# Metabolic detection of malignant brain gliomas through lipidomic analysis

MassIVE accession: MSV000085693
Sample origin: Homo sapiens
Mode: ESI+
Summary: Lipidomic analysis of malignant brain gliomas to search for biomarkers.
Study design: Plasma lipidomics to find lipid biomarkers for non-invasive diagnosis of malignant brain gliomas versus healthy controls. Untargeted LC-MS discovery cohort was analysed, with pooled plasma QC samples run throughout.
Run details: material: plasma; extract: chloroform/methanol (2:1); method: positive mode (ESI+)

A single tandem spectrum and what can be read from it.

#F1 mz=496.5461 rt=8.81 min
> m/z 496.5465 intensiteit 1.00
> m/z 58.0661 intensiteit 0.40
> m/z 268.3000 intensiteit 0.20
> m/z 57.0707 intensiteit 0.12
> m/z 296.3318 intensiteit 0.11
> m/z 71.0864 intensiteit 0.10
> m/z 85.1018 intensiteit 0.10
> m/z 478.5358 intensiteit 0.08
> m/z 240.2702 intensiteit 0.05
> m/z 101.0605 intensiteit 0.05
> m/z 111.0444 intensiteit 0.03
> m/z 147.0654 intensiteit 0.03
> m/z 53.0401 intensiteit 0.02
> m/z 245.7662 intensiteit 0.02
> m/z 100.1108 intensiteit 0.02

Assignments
F1 (496.5461): Ion formula C33H70NO+; adduct and structure open.
Ranked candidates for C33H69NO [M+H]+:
  N-octadecyl-N-pentadecylhydroxylamine, CCCCCCCCCCCCCCCCCCN(O)CCCCCCCCCCCCCCC, p=0.15
  N-heptadecyl-N-hexadecylhydroxylamine, CCCCCCCCCCCCCCCCCN(O)CCCCCCCCCCCCCCCC, p=0.08
  something else, p=0.77
Peak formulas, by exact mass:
  m/z 57.0707 C4H9+
  m/z 58.0661 C3H8N+
  m/z 71.0864 C5H11+
  m/z 85.1018 C6H13+
  m/z 240.2702 C16H34N+
  m/z 296.3318 C20H42N+
  m/z 478.5358 C33H68N+ (loss of H2O)
  m/z 496.5465 C33H70NO+ precursor
